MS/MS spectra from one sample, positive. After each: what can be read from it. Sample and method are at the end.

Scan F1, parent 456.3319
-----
(60.0812, 20) "C3H10N+"
(67.0545, 3) "C5H7+"
(81.0699, 7) "C6H9+"
(83.0855, 3)
(85.0285, 69) "C4H5O2+"
(93.0699, 7) "C7H9+"
(95.0855, 6) "C7H11+"
(107.0855, 5) "C8H11+"
(121.1012, 16) "C9H13+"
(135.1168, 13) "C10H15+"
(144.1024, 6) "C7H14NO2+"
(147.1171, 3) "C11H15+"
(149.1324, 3) "C11H17+"
(277.2159, 15) "C18H29O2+"
(361.2365, 3) "C22H33O4+ (C3H13NO2 lost)"
(379.2474, 7) "C22H35O5+ (C3H11NO lost)"
(398.1785, 3)
(456.3316, 100) "C25H46NO6+ precursor"
-----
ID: Lipid: CAR 18:2;O2 (C25H45NO6, [M+H]+). The places of the oxygens and of any double bond are not determined. Retention time: 5.2 min.

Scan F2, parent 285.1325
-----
(67.0545, 14) "C5H7+"
(69.0340, 44) "C4H5O+"
(69.0701, 11) "C5H9+"
(80.9480, 10)
(81.0700, 9) "C6H9+"
(83.0492, 14) "C5H7O+"
(85.0285, 8) "C4H5O2+"
(89.0599, 10) "C4H9O2+"
(93.0697, 11) "C7H9+"
(95.0850, 10) "C7H11+"
(99.0443, 9) "C5H7O2+"
(111.0440, 13) "C6H7O2+"
(113.0597, 14) "C6H9O2+"
(119.0493, 100) "C8H7O+"
(121.0646, 15) "C8H9O+"
(129.0545, 15) "C6H9O3+"
(240.2326, 7)
(267.1956, 11)
-----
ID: The ion is C14H21O6+. This ion alone may not settle the call. Retention time: 5.3 min.

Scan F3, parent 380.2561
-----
(57.0703, 1) "C4H9+"
(67.0546, 3) "C5H7+"
(69.0702, 1) "C5H9+"
(79.0544, 3) "C6H7+"
(81.0700, 3) "C6H9+"
(82.0652, 17) "C5H8N+"
(83.0856, 1) "C6H11+"
(93.0699, 6) "C7H9+"
(95.0855, 2) "C7H11+"
(96.0807, 4) "C6H10N+"
(107.0855, 3) "C8H11+"
(109.1011, 1) "C8H13+"
(121.1012, 2) "C9H13+"
(135.1168, 2) "C10H15+"
(247.2419, 2)
(262.2526, 3)
(264.2683, 100)
(265.2715, 12)
-----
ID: [M+H]+ of SPBP 18:1;O2, C18H38NO5P; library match, given at the level the spectrum supports. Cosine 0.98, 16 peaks. Retention time: 5.6 min.

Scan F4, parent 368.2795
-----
(55.0547, 2)
(60.0812, 14) "C3H10N+"
(67.0545, 3)
(69.0701, 3)
(81.0701, 4) "C6H9+"
(83.0856, 2)
(85.0285, 100) "C4H5O2+"
(86.0316, 2)
(95.0855, 4)
(105.0698, 3)
(109.1011, 3)
(119.0855, 2)
(123.1168, 4)
(133.1012, 3)
(144.1019, 4)
(189.1637, 6) "C14H21+"
(207.1744, 2)
(368.2797, 47) "C21H38NO4+ precursor"
-----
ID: [M+H]+ of CAR 14:2, C21H37NO4 (rule-based lipid annotation). The chain is known only by its carbons and double bonds. Retention time: 5.3 min.

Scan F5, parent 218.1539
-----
(82.9449, 2)
(106.0650, 4) "C7H8N+"
(118.0651, 3)
(120.0444, 100) "C7H6NO+ (C7H14 lost)"
(121.0477, 3)
(130.0652, 4) "C9H8N+ (C5H12O lost)"
(134.0601, 2)
(144.0809, 3)
(148.1122, 4)
(156.0807, 2)
(158.0965, 11) "C11H12N+ (C3H8O lost)"
(164.1074, 2)
(171.1040, 6)
(172.1120, 3)
(176.1069, 2)
(200.1434, 34) "C14H18N+ (H2O lost)"
(201.1461, 2)
(218.1542, 62) "C14H20NO+ precursor"
-----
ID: C14H20NO+; most likely C14H19NO as [M+H]+. No structure assigned. Retention time: 5.5 min.

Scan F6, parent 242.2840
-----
(57.0703, 15) "C4H9+"
(71.0858, 19) "C5H11+"
(119.0492, 3)
(121.0646, 1)
(130.1590, 10) "C8H20N+"
(215.1553, 1)
(242.2842, 100) "C16H36N+ precursor"
-----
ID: The ion is C16H36N+. Likely class: Organonitrogen compounds. Retention time: 5.4 min.

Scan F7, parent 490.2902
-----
(57.0703, 1)
(71.0733, 1)
(71.0858, 1)
(86.0965, 14) "C5H12N+"
(104.1070, 100) "C5H14NO+"
(105.1103, 3)
(146.9817, 18) "C2H5NaO4P+"
(285.2421, 10) "C17H33O3+"
(286.2452, 1)
(431.2169, 45) "C19H37NaO7P+ (C3H9N lost)"
(432.2208, 7)
(490.2900, 13) "C22H46NNaO7P+ precursor"
-----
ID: C22H46NO7P, seen as [M+Na]+: LPC 14:0. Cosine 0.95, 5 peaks. Retention time: 5.7 min.

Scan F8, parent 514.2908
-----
(86.0964, 12) "C5H12N+"
(92.0883, 2)
(104.1070, 100) "C5H14NO+"
(105.1100, 2)
(146.9816, 11) "C2H5NaO4P+"
(172.8793, 2)
(309.2436, 4) "C19H33O3+"
(358.4028, 3)
(455.2166, 45) "C21H37NaO7P+ (C3H9N lost)"
(514.2882, 4) "C24H46NNaO7P+ precursor"
-----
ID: Lipid LPC 16:2 (C24H46NO7P, [M+Na]+); chains and positions are not fixed. Retention time: 5.5 min.

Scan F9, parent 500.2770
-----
(57.0340, 11) "C3H5O+"
(67.0546, 31) "C5H7+"
(79.0545, 29) "C6H7+"
(81.0701, 29) "C6H9+"
(91.0543, 34) "C7H7+"
(93.0699, 31) "C7H9+"
(95.0856, 27) "C7H11+"
(105.0699, 15) "C8H9+"
(107.0858, 19) "C8H11+"
(117.0699, 20) "C9H9+"
(119.0855, 19) "C9H11+"
(121.1013, 15) "C9H13+"
(129.0548, 15) "C6H9O3+"
(131.0856, 23) "C10H11+"
(145.1010, 14) "C11H13+"
(159.1167, 11) "C12H15+"
(359.2585, 100) "C23H35O3+"
(360.2618, 16)
-----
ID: lysophosphatidylethanolamine; LPE 20:5; C25H42NO7P; [M+H]+. Double-bond position and branching are not determined. Retention time: 5.7 min.

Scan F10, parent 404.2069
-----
(69.0338, 5) "C4H5O+"
(71.0493, 3)
(83.0492, 1)
(85.0651, 6) "C5H9O+"
(87.0440, 1)
(93.0699, 2)
(95.0492, 4)
(105.0699, 35) "C8H9+"
(113.0597, 21) "C6H9O2+"
(119.0492, 100) "C8H7O+"
(120.0524, 4)
(121.0648, 13) "C8H9O+"
(129.0544, 2)
(131.0701, 11) "C6H11O3+"
(137.0600, 4) "C8H9O2+"
(147.0648, 1)
(249.1124, 11) "C14H17O4+"
(267.1227, 12) "C14H19O5+"
-----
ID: C22H30NO6+; most likely C22H26O6 as [M+NH4]+. No structure assigned. Retention time: 5.4 min.
Structure candidates for C22H26O6 [M+NH4]+, most likely first: Cc1ccc(C2OC3COC(c4ccc(C)cc4)OC3C(C(O)CO)O2)cc1, p=38% | Cc1ccc(C2OCC(C(O)C(O)C3COC(c4ccc(C)cc4)O3)O2)cc1, p=7% | Cc1ccccc1C1OC2COC(c3ccccc3C)OC2C(C(O)CO)O1, p=4% | Cc1ccc(C2OCC(C3OC(c4ccc(C)cc4)OC3C(O)CO)O2)cc1, p=4% | Cc1cccc(C2OC3COC(c4cccc(C)c4)OC3C(C(O)CO)O2)c1, p=3% | not listed, p=44%

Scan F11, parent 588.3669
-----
(60.0811, 2)
(61.8956, 1)
(86.0966, 14) "C5H12N+"
(104.1069, 21) "C5H14NO+"
(120.1623, 1)
(124.9999, 3)
(184.0733, 100) "C5H15NO4P+"
(185.0753, 2)
(549.9622, 1)
(588.3657, 4) "C30H55NO8P+ precursor"
-----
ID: Lipid PC 22:3 (C30H54NO8P, [M+H]+); chains and positions are not fixed. Retention time: 5.4 min.

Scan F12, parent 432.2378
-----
(69.0337, 5) "C4H5O+"
(71.0494, 3)
(83.0491, 2)
(85.0649, 5) "C5H9O+"
(87.0442, 2)
(90.9764, 1)
(95.0490, 4)
(105.0699, 27) "C8H9+"
(113.0597, 27) "C6H9O2+"
(119.0492, 100) "C8H7O+"
(120.0523, 5)
(121.0648, 9) "C8H9O+"
(131.0703, 15) "C6H11O3+"
(137.0595, 5) "C8H9O2+"
(147.0648, 1)
(249.1122, 16) "C14H17O4+"
(267.1223, 14) "C14H19O5+"
(268.1261, 1)
-----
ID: Best ion formula, uncertain: C24H34NO6+. Retention time: 5.4 min.

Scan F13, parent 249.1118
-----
(57.0341, 2)
(57.0705, 1)
(67.0546, 2)
(85.0646, 2)
(91.0539, 2)
(93.0696, 1)
(95.0492, 13) "C6H7O+"
(105.0697, 2)
(113.0596, 16) "C6H9O2+"
(119.0491, 100) "C8H7O+"
(124.0868, 1)
(147.1168, 1)
(224.9278, 2)
(226.9232, 2)
(226.9539, 2)
(228.2658, 1)
(235.9482, 1)
(249.1117, 7) "C14H17O4+ precursor"
-----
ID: The ion is C14H17O4+. Retention time: 5.4 min.

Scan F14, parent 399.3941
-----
(57.0705, 2)
(71.0858, 10) "C5H11+"
(83.0858, 3)
(85.1013, 3)
(100.1121, 76) "C6H14N+"
(111.0444, 4)
(117.1388, 23) "C6H17N2+"
(129.0548, 5)
(147.0655, 3)
(158.0080, 3)
(194.9352, 4)
(235.0472, 3)
(263.2794, 2)
(306.7202, 3)
(364.3569, 10) "C24H46NO+ (H2O + NH3 lost)"
(381.3840, 100) "C24H49N2O+ (H2O lost)"
(382.3868, 11)
(399.3940, 48) "C24H51N2O2+ precursor"
-----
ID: The ion is C24H51N2O2+. Retention time: 5.5 min.

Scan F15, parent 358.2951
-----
(57.0704, 3)
(60.0813, 12) "C3H10N+"
(71.0858, 3)
(85.0285, 100) "C4H5O2+"
(86.0319, 1)
(90.9767, 2)
(144.1018, 4)
(197.1896, 5) "C13H25O+"
(299.2215, 11) "C17H31O4+ (C3H9N lost)"
(300.2238, 1)
(358.2955, 55) "C20H40NO4+ precursor"
-----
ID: [M+H]+ of CAR 13:0, C20H39NO4 (rule-based lipid annotation). Retention time: 5.6 min.

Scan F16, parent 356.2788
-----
(55.0547, 6) "C4H7+"
(60.0812, 14) "C3H10N+"
(69.0702, 5) "C5H9+"
(81.0700, 4) "C6H9+"
(83.0857, 10) "C6H11+"
(85.0285, 100) "C4H5O2+"
(90.9767, 45)
(93.0697, 2)
(95.0856, 4) "C7H11+"
(97.1013, 17) "C7H13+"
(111.1167, 2)
(144.1015, 4) "C7H14NO2+"
(177.1634, 5) "C13H21+"
(195.1748, 4)
(220.9346, 30)
(288.9203, 9)
(297.2052, 11) "C17H29O4+ (C3H9N lost)"
(356.2798, 52) "C20H38NO4+ precursor"
-----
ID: [M+H]+ of CAR 13:1, C20H37NO4 (rule-based lipid annotation). Double-bond position and branching are not determined. Retention time: 5.4 min.

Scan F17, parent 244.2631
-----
(51.0252, 2)
(57.0703, 13) "C4H9+"
(62.0604, 26) "C2H8NO+"
(71.0858, 7) "C5H11+"
(79.0545, 2)
(85.1011, 4) "C6H13+"
(89.0784, 3)
(90.9765, 3)
(91.0267, 3)
(105.9345, 3)
(107.9667, 3)
(227.0079, 3)
(244.2633, 100) "C15H34NO+ precursor"
-----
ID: C15H34NO+; most likely C15H33NO as [M+H]+. No structure assigned. Retention time: 5.3 min.
Structure candidates for C15H33NO [M+H]+, most likely first: 2-(tridecan-2-ylamino)ethanol, CCCCCCCCCCCC(C)NCCO, p=13% | not listed, p=87%

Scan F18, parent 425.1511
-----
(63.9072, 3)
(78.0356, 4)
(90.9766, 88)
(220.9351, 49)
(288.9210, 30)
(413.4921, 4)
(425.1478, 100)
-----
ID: Unassigned. Retention time: 5.5 min.

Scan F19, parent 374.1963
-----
(57.0340, 9) "C3H5O+"
(69.0339, 6) "C4H5O+"
(73.0286, 4)
(90.9767, 2)
(93.0700, 4)
(99.0437, 2)
(105.0699, 100) "C8H9+"
(106.0732, 4)
(117.0546, 10) "C5H9O3+"
(121.0648, 25) "C8H9O+"
(122.0680, 1)
(237.1116, 10) "C13H17O4+"
(355.2632, 2)
(357.1685, 1)
-----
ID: Best ion formula, uncertain: C21H28NO5+. Retention time: 5.4 min.

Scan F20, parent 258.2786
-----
(55.0548, 6) "C4H7+"
(57.0704, 13) "C4H9+"
(58.0656, 4)
(69.0703, 14) "C5H9+"
(71.0861, 4) "C5H11+"
(83.0859, 20) "C6H11+"
(85.1009, 3)
(97.1012, 16) "C7H13+"
(111.1166, 4)
(140.0682, 16)
(141.0719, 3)
(169.9633, 3)
(211.2117, 3)
(240.2684, 100) "C16H34N+ (H2O lost)"
(241.2716, 5)
(258.2788, 82) "C16H36NO+ precursor"
-----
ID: C16H36NO+; most likely C16H35NO as [M+H]+. No structure assigned. Retention time: 5.4 min.
Structure candidates for C16H35NO [M+H]+, most likely first: 1-aminohexadecan-2-ol, CCCCCCCCCCCCCCC(O)CN, p=13% | CCCCCCCCCCCCC(O)CCCN (in silico), p=3% | not listed, p=84%
